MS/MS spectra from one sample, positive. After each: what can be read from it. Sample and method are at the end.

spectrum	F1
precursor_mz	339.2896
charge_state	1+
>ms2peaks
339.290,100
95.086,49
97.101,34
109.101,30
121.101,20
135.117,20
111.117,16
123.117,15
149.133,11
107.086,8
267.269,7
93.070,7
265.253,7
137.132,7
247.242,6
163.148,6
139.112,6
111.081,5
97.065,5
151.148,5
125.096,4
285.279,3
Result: Ion formula C21H39O3+; adduct and structure open. RT 2650 s.
Peak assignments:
- 93.070 = C7H9+
- 95.086 = C7H11+
- 97.065 = C6H9O+
- 97.101 = C7H13+
- 107.086 = C8H11+
- 109.101 = C8H13+
- 111.081 = C7H11O+
- 111.117 = C8H15+
- 121.101 = C9H13+
- 123.117 = C9H15+
- 125.096 = C8H13O+
- 135.117 = C10H15+
- 137.132 = C10H17+
- 139.112 = C9H15O+
- 149.133 = C11H17+ loss of C10H22O3
- 151.148 = C11H19+ loss of C10H20O3
- 163.148 = C12H19+ loss of C9H20O3
- 247.242 = C18H31+ loss of C3H8O3
- 265.253 = C18H33O+ loss of C3H6O2
- 267.269 = C18H35O+ loss of C3H4O2
- 285.279 = C18H37O2+ loss of C3H2O
- 339.290 = C21H39O3+ precursor

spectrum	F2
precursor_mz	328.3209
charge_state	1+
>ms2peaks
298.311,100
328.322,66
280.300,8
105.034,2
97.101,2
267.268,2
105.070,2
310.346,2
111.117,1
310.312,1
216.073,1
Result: Ion C20H42NO2+, likely [M+H]+ of C20H41NO2; structure open. RT 2274 s.
Possible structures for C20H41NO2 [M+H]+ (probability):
- NAE 18:0, CCCCCCCCCCCCCCCCCC(=O)NCCO, p=0.24
- N,N-Dimethylsphingosine, CCCCCCCCCCCCCC=CC(O)C(CO)N(C)C, p=0.03
- something else, p=0.73
Peak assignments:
- 280.300 = C19H38N+ loss of CH4O2
- 298.311 = C19H40NO+ loss of CH2O
- 328.322 = C20H42NO2+ precursor

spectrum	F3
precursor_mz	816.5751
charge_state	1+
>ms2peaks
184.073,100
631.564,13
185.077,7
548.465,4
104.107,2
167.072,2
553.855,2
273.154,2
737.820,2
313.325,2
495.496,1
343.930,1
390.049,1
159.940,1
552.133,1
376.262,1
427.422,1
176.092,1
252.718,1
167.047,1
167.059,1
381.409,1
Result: [M+H]+ of PS 38:2, C44H82NO10P. RT 2535 s.
Peak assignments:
- 184.073 = C5H15NO4P+
- 631.564 = C41H75O4+ loss of C3H8NO6P

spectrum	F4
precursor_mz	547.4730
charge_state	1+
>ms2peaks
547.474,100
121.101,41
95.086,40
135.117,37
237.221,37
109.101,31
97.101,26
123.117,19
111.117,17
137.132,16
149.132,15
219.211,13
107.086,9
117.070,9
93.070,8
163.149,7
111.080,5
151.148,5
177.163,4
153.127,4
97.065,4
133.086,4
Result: Ion formula C35H63O4+; adduct and structure open. RT 2403 s.
Peak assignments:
- 93.070 = C7H9+
- 95.086 = C7H11+
- 97.065 = C6H9O+
- 97.101 = C7H13+
- 107.086 = C8H11+
- 109.101 = C8H13+
- 111.080 = C7H11O+
- 111.117 = C8H15+
- 117.070 = C9H9+
- 121.101 = C9H13+
- 123.117 = C9H15+
- 135.117 = C10H15+
- 137.132 = C10H17+
- 149.132 = C11H17+
- 151.148 = C11H19+
- 153.127 = C10H17O+
- 163.149 = C12H19+
- 177.163 = C13H21+
- 219.211 = C16H27+
- 237.221 = C16H29O+
- 547.474 = C35H63O4+ precursor

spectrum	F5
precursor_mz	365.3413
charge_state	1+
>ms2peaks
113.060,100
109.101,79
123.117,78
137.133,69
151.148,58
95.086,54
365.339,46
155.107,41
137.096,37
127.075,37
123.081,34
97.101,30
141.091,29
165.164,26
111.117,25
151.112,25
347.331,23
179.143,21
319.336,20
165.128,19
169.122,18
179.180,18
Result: Ion formula C24H45O2+; adduct and structure open. RT 2392 s.
Peak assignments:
- 95.086 = C7H11+
- 97.101 = C7H13+
- 109.101 = C8H13+
- 111.117 = C8H15+
- 113.060 = C6H9O2+
- 123.081 = C8H11O+
- 123.117 = C9H15+
- 127.075 = C7H11O2+
- 137.096 = C9H13O+
- 137.133 = C10H17+
- 141.091 = C8H13O2+
- 151.112 = C10H15O+
- 151.148 = C11H19+
- 155.107 = C9H15O2+
- 165.128 = C11H17O+
- 165.164 = C12H21+
- 169.122 = C10H17O2+ loss of C14H28
- 179.143 = C12H19O+ loss of C12H26O
- 179.180 = C13H23+ loss of C11H22O2
- 319.336 = C23H43+ loss of CH2O2
- 347.331 = C24H43O+ loss of H2O
- 365.339 = C24H45O2+ precursor

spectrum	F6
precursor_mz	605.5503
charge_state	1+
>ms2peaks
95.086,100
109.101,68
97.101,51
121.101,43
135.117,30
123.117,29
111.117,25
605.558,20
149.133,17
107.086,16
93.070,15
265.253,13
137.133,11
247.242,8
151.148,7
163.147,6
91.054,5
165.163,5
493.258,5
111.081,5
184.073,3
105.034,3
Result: Ion C39H73O4+, likely [M+H-H2O]+ of C39H74O5; structure open. RT 2332 s.
Peak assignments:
- 91.054 = C7H7+
- 93.070 = C7H9+
- 95.086 = C7H11+
- 97.101 = C7H13+
- 107.086 = C8H11+
- 109.101 = C8H13+
- 111.081 = C7H11O+
- 111.117 = C8H15+
- 121.101 = C9H13+
- 123.117 = C9H15+
- 135.117 = C10H15+
- 137.133 = C10H17+
- 149.133 = C11H17+
- 151.148 = C11H19+
- 165.163 = C12H21+
- 247.242 = C18H31+
- 265.253 = C18H33O+
- 605.558 = C39H73O4+ precursor

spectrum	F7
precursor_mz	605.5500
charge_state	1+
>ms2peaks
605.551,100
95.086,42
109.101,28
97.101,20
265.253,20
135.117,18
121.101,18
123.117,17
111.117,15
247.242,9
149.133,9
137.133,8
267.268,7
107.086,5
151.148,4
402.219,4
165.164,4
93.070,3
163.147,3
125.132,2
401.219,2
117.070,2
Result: Ion formula C39H73O4+; adduct and structure open. RT 2512 s.
Peak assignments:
- 93.070 = C7H9+
- 95.086 = C7H11+
- 97.101 = C7H13+
- 107.086 = C8H11+
- 109.101 = C8H13+
- 111.117 = C8H15+
- 117.070 = C9H9+
- 121.101 = C9H13+
- 123.117 = C9H15+
- 125.132 = C9H17+
- 135.117 = C10H15+
- 137.133 = C10H17+
- 149.133 = C11H17+
- 151.148 = C11H19+
- 163.147 = C12H19+
- 165.164 = C12H21+
- 247.242 = C18H31+
- 265.253 = C18H33O+
- 267.268 = C18H35O+
- 605.551 = C39H73O4+ precursor

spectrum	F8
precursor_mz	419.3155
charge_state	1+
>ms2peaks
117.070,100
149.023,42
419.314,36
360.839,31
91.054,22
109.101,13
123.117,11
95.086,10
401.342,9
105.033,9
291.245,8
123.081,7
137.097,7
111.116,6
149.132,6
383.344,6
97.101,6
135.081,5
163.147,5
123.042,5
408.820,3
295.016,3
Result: Ion C26H43O4+, likely [M+H]+ of C26H42O4; structure open. RT 2407 s.
Peak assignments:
- 91.054 = C7H7+
- 95.086 = C7H11+
- 97.101 = C7H13+
- 105.033 = C7H5O+
- 109.101 = C8H13+
- 111.116 = C8H15+
- 117.070 = C9H9+
- 123.081 = C8H11O+
- 123.117 = C9H15+
- 135.081 = C9H11O+
- 137.097 = C9H13O+
- 149.023 = C8H5O3+
- 149.132 = C11H17+
- 419.314 = C26H43O4+ precursor

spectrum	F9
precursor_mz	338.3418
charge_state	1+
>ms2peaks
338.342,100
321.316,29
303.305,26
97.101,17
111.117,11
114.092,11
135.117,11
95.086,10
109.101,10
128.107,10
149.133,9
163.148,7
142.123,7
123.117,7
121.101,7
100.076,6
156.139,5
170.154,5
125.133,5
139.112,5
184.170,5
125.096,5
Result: Ion C22H44NO+, likely [M+H]+ of C22H43NO; structure open. RT 2452 s.
Peak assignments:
- 95.086 = C7H11+
- 97.101 = C7H13+
- 100.076 = C5H10NO+
- 109.101 = C8H13+
- 111.117 = C8H15+
- 114.092 = C6H12NO+
- 121.101 = C9H13+
- 123.117 = C9H15+
- 125.096 = C8H13O+
- 125.133 = C9H17+
- 128.107 = C7H14NO+
- 135.117 = C10H15+
- 139.112 = C9H15O+ loss of C13H29N
- 142.123 = C8H16NO+ loss of C14H28
- 149.133 = C11H17+ loss of C11H27NO
- 156.139 = C9H18NO+ loss of C13H26
- 163.148 = C12H19+ loss of C10H25NO
- 170.154 = C10H20NO+ loss of C12H24
- 184.170 = C11H22NO+ loss of C11H22
- 303.305 = C22H39+ loss of H2O + NH3
- 321.316 = C22H41O+ loss of NH3
- 338.342 = C22H44NO+ precursor

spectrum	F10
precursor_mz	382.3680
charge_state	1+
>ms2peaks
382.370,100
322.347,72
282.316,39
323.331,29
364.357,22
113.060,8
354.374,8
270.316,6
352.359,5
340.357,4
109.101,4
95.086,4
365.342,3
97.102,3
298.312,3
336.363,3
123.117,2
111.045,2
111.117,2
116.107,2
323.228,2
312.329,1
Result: Ion C24H48NO2+, likely [M+H]+ of C24H47NO2; structure open. RT 2357 s.
Peak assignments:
- 95.086 = C7H11+
- 97.102 = C7H13+
- 109.101 = C8H13+
- 113.060 = C6H9O2+
- 270.316 = C18H40N+ loss of C6H8O2
- 282.316 = C19H40N+ loss of C5H8O2
- 322.347 = C22H44N+ loss of C2H4O2
- 323.331 = C22H43O+ loss of C2H5NO
- 340.357 = C22H46NO+ loss of C2H2O
- 352.359 = C23H46NO+ loss of CH2O
- 354.374 = C23H48NO+ loss of CO
- 364.357 = C24H46NO+ loss of H2O
- 365.342 = C24H45O2+ loss of NH3
- 382.370 = C24H48NO2+ precursor

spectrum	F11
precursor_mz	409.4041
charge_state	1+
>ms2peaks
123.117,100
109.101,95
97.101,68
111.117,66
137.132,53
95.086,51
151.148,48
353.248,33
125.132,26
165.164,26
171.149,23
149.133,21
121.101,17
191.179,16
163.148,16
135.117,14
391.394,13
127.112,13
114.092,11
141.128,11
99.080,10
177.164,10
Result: Ion C27H53O2+, likely [M+H]+ of C27H52O2; structure open. RT 2360 s.
Peak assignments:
- 95.086 = C7H11+
- 97.101 = C7H13+
- 99.080 = C6H11O+
- 109.101 = C8H13+
- 111.117 = C8H15+
- 121.101 = C9H13+
- 123.117 = C9H15+
- 125.132 = C9H17+
- 127.112 = C8H15O+
- 135.117 = C10H15+
- 137.132 = C10H17+
- 141.128 = C9H17O+
- 149.133 = C11H17+
- 151.148 = C11H19+
- 163.148 = C12H19+
- 165.164 = C12H21+
- 177.164 = C13H21+
- 191.179 = C14H23+
- 391.394 = C27H51O+ loss of H2O

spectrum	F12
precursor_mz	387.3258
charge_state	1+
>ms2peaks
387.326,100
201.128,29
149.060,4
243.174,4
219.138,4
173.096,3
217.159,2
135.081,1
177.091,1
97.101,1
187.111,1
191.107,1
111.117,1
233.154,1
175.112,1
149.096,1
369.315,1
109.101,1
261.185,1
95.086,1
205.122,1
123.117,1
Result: Tentative composition C26H43O2+. RT 2696 s.
Peak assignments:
- 97.101 = C7H13+
- 135.081 = C9H11O+
- 149.060 = C9H9O2+
- 173.096 = C12H13O+
- 177.091 = C11H13O2+
- 187.111 = C13H15O+
- 201.128 = C14H17O+ loss of C12H26O
- 217.159 = C15H21O+ loss of C11H22O
- 219.138 = C14H19O2+ loss of C12H24
- 243.174 = C17H23O+ loss of C9H20O
- 387.326 = C26H43O2+ precursor

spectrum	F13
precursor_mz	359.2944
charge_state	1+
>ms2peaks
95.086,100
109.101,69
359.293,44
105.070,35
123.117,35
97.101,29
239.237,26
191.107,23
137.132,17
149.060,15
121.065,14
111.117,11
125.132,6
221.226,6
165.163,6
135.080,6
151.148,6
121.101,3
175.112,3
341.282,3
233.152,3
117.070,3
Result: Ion formula C24H39O2+; adduct and structure open. RT 2412 s.
Peak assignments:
- 95.086 = C7H11+
- 97.101 = C7H13+
- 105.070 = C8H9+
- 109.101 = C8H13+
- 111.117 = C8H15+
- 121.065 = C8H9O+
- 123.117 = C9H15+
- 125.132 = C9H17+
- 135.080 = C9H11O+
- 137.132 = C10H17+
- 149.060 = C9H9O2+
- 151.148 = C11H19+
- 165.163 = C12H21+ loss of C12H18O2
- 191.107 = C12H15O2+ loss of C12H24
- 221.226 = C16H29+ loss of C8H10O2
- 239.237 = C16H31O+ loss of C8H8O
- 359.293 = C24H39O2+ precursor

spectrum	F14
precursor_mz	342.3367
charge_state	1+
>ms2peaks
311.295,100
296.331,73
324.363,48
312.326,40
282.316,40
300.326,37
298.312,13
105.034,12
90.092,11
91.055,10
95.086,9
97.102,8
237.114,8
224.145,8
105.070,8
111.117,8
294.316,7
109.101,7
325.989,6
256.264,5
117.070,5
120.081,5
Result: Ion C21H44NO2+, likely [M+H]+ of C21H43NO2; structure open. RT 2623 s.
Possible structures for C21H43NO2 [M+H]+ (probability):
- CCCCCCCCCCCCCCCNC(CC(C)C)C(=O)O, p=0.14
- CCCCCCCCCCCCCCCNC(C(=O)O)C(C)CC, p=0.09
- something else, p=0.77
Peak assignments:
- 90.092 = C4H12NO+
- 91.055 = C7H7+
- 95.086 = C7H11+
- 97.102 = C7H13+
- 105.070 = C8H9+
- 109.101 = C8H13+
- 111.117 = C8H15+
- 256.264 = C16H34NO+ loss of C5H10O
- 282.316 = C19H40N+ loss of C2H4O2
- 294.316 = C20H40N+ loss of CH4O2
- 296.331 = C20H42N+ loss of CH2O2
- 298.312 = C19H40NO+ loss of C2H4O
- 300.326 = C19H42NO+ loss of C2H2O
- 311.295 = C20H39O2+ loss of CH5N
- 312.326 = C20H42NO+ loss of CH2O

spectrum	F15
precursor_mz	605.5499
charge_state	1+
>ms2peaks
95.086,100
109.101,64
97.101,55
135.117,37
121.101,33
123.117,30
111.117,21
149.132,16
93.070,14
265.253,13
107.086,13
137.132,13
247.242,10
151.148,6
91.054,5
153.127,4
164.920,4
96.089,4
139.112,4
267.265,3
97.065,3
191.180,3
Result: Ion C39H73O4+, likely [M+H-H2O]+ of C39H74O5; structure open. RT 2397 s.
Peak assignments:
- 91.054 = C7H7+
- 93.070 = C7H9+
- 95.086 = C7H11+
- 97.101 = C7H13+
- 107.086 = C8H11+
- 109.101 = C8H13+
- 111.117 = C8H15+
- 121.101 = C9H13+
- 123.117 = C9H15+
- 135.117 = C10H15+
- 137.132 = C10H17+
- 149.132 = C11H17+
- 151.148 = C11H19+
- 153.127 = C10H17O+
- 247.242 = C18H31+
- 265.253 = C18H33O+

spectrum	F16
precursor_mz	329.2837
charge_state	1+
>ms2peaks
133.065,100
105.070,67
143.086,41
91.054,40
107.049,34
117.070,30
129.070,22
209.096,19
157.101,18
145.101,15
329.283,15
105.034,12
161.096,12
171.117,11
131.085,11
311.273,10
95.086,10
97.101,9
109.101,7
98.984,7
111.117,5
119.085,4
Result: Ion formula C23H37O+; adduct and structure open. RT 2732 s.
Peak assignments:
- 91.054 = C7H7+
- 95.086 = C7H11+
- 97.101 = C7H13+
- 105.034 = C7H5O+
- 105.070 = C8H9+
- 107.049 = C7H7O+
- 109.101 = C8H13+
- 111.117 = C8H15+
- 117.070 = C9H9+
- 119.085 = C9H11+
- 129.070 = C10H9+
- 131.085 = C10H11+ loss of C13H26O
- 133.065 = C9H9O+ loss of C14H28
- 143.086 = C11H11+ loss of C12H26O
- 145.101 = C11H13+ loss of C12H24O
- 157.101 = C12H13+ loss of C11H24O
- 161.096 = C11H13O+ loss of C12H24
- 171.117 = C13H15+ loss of C10H22O
- 311.273 = C23H35+ loss of H2O
- 329.283 = C23H37O+ precursor

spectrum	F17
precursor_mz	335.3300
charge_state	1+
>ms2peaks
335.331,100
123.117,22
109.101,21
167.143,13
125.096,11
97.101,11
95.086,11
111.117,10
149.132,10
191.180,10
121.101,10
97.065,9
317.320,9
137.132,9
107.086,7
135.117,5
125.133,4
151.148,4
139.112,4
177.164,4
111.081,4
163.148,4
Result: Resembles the [M+H-H2O]+ spectrum of Lactobacillic acid (CCCCCCC1CC1CCCCCCCCCC(=O)O, m/z 279.2682); the precursor differs by +C4H8. That gives C23H43O+. The link is tentative. RT 2358 s.
Peak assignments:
- 95.086 = C7H11+
- 97.065 = C6H9O+
- 97.101 = C7H13+
- 107.086 = C8H11+
- 109.101 = C8H13+
- 111.081 = C7H11O+
- 111.117 = C8H15+
- 121.101 = C9H13+
- 123.117 = C9H15+
- 125.096 = C8H13O+
- 125.133 = C9H17+
- 135.117 = C10H15+
- 137.132 = C10H17+ loss of C13H26O
- 139.112 = C9H15O+ loss of C14H28
- 149.132 = C11H17+ loss of C12H26O
- 151.148 = C11H19+ loss of C12H24O
- 163.148 = C12H19+ loss of C11H24O
- 167.143 = C11H19O+ loss of C12H24
- 177.164 = C13H21+ loss of C10H22O
- 191.180 = C14H23+ loss of C9H20O
- 317.320 = C23H41+ loss of H2O
- 335.331 = C23H43O+ precursor

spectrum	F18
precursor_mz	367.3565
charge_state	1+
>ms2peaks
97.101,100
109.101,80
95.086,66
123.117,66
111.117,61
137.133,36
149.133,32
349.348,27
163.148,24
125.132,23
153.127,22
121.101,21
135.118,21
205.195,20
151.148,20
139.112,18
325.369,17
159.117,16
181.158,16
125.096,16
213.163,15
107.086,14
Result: Ion C24H47O2+, likely [M+H]+ of C24H46O2; structure open. RT 2604 s.
Peak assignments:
- 95.086 = C7H11+
- 97.101 = C7H13+
- 107.086 = C8H11+
- 109.101 = C8H13+
- 111.117 = C8H15+
- 121.101 = C9H13+
- 123.117 = C9H15+
- 125.096 = C8H13O+
- 125.132 = C9H17+
- 135.118 = C10H15+
- 137.133 = C10H17+
- 139.112 = C9H15O+
- 149.133 = C11H17+
- 151.148 = C11H19+
- 153.127 = C10H17O+
- 163.148 = C12H19+
- 181.158 = C12H21O+ loss of C12H26O
- 349.348 = C24H45O+ loss of H2O

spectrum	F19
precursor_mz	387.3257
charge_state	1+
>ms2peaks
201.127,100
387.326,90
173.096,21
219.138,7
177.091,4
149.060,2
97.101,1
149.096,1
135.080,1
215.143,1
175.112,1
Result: Tentative composition C26H43O2+. RT 2440 s.
Peak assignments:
- 173.096 = C12H13O+
- 177.091 = C11H13O2+
- 201.127 = C14H17O+ loss of C12H26O
- 219.138 = C14H19O2+ loss of C12H24
- 387.326 = C26H43O2+ precursor

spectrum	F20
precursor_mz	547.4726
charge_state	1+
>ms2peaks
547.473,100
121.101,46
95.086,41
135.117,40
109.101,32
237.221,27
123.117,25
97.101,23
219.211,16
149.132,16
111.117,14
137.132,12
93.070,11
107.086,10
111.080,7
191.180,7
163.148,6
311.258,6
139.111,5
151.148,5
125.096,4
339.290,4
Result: Ion formula C35H63O4+; adduct and structure open. RT 2552 s.
Peak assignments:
- 93.070 = C7H9+
- 95.086 = C7H11+
- 97.101 = C7H13+
- 107.086 = C8H11+
- 109.101 = C8H13+
- 111.080 = C7H11O+
- 111.117 = C8H15+
- 121.101 = C9H13+
- 123.117 = C9H15+
- 125.096 = C8H13O+
- 135.117 = C10H15+
- 137.132 = C10H17+
- 139.111 = C9H15O+
- 149.132 = C11H17+
- 151.148 = C11H19+
- 163.148 = C12H19+
- 191.180 = C14H23+
- 219.211 = C16H27+
- 237.221 = C16H29O+
- 311.258 = C19H35O3+
- 339.290 = C21H39O3+
- 547.473 = C35H63O4+ precursor

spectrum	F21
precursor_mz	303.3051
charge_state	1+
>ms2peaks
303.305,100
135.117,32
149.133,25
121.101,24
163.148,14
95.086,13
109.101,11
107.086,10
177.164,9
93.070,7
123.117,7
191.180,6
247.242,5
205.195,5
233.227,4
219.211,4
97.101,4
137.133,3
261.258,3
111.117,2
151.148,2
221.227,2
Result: Ion formula C22H39+; adduct and structure open. RT 2495 s.
Possible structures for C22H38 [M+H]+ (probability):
- CCC=CCC=CCC=CCC=CCCCCCCCCC (in silico), p=0.11
- something else, p=0.89
Peak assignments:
- 93.070 = C7H9+
- 95.086 = C7H11+
- 97.101 = C7H13+
- 107.086 = C8H11+ loss of C14H28
- 109.101 = C8H13+ loss of C14H26
- 111.117 = C8H15+ loss of C14H24
- 121.101 = C9H13+ loss of C13H26
- 123.117 = C9H15+ loss of C13H24
- 135.117 = C10H15+ loss of C12H24
- 137.133 = C10H17+ loss of C12H22
- 149.133 = C11H17+ loss of C11H22
- 151.148 = C11H19+ loss of C11H20
- 163.148 = C12H19+ loss of C10H20
- 177.164 = C13H21+ loss of C9H18
- 191.180 = C14H23+ loss of C8H16
- 205.195 = C15H25+ loss of C7H14
- 219.211 = C16H27+ loss of C6H12
- 221.227 = C16H29+ loss of C6H10
- 233.227 = C17H29+ loss of C5H10
- 247.242 = C18H31+ loss of C4H8
- 261.258 = C19H33+ loss of C3H6
- 303.305 = C22H39+ precursor

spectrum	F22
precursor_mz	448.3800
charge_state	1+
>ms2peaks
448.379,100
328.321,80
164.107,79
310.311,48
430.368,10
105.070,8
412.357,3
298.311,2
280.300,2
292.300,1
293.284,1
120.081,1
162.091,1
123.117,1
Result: C28H50NO3+ fits the precursor and fragments; [M+H]+ of C28H49NO3. Structure not assigned. RT 2450 s.
Peak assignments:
- 105.070 = C8H9+
- 164.107 = C10H14NO+
- 310.311 = C20H40NO+ loss of C8H10O2
- 328.321 = C20H42NO2+ loss of C8H8O
- 430.368 = C28H48NO2+ loss of H2O
- 448.379 = C28H50NO3+ precursor

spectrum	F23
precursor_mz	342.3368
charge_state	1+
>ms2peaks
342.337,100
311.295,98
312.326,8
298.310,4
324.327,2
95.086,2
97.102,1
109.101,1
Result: Ion formula C21H44NO2+; adduct and structure open. RT 2531 s.
Peak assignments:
- 298.310 = C19H40NO+ loss of C2H4O
- 311.295 = C20H39O2+ loss of CH5N
- 312.326 = C20H42NO+ loss of CH2O
- 342.337 = C21H44NO2+ precursor

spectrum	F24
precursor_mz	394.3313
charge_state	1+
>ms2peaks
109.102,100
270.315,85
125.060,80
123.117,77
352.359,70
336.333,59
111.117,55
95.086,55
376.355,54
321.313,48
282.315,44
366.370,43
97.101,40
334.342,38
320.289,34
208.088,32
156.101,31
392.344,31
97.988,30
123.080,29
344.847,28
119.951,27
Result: Ion formula C24H44NO3+; adduct and structure open. RT 2306 s.
Peak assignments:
- 95.086 = C7H11+
- 97.101 = C7H13+
- 97.988 = C3NO3+
- 109.102 = C8H13+
- 111.117 = C8H15+
- 123.080 = C8H11O+
- 123.117 = C9H15+
- 125.060 = C7H9O2+
- 270.315 = C18H40N+ loss of C6H4O3
- 282.315 = C19H40N+ loss of C5H4O3

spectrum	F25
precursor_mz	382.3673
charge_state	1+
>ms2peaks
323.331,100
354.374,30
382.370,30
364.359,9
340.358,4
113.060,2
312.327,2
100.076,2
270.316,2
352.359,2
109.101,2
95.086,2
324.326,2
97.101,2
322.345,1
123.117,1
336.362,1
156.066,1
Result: Ion C24H48NO2+, likely [M+H]+ of C24H47NO2; structure open. RT 2426 s.
Peak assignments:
- 323.331 = C22H43O+ loss of C2H5NO
- 340.358 = C22H46NO+ loss of C2H2O
- 354.374 = C23H48NO+ loss of CO
- 364.359 = C24H46NO+ loss of H2O
- 382.370 = C24H48NO2+ precursor

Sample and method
Organism or sample type: Homo sapiens
Instrument: LTQ Orbitrap Velos
Study design: Lipidomics of primary human airway epithelial cells infected with recombinant icMERS-CoV or mock-treated, sampled over a 0 to 48 h time course. The design compares infected with time-matched mock cells to define the host lipid response.
Sample metadata: treatment: mock infection; extract: MPLEx chloroform/methanol, lipid phase; time: 36 h; method: lipidomics, positive mode, LC-MS/MS, LTQ Orbitrap Velos; material: primary human airway epithelial cells
Project: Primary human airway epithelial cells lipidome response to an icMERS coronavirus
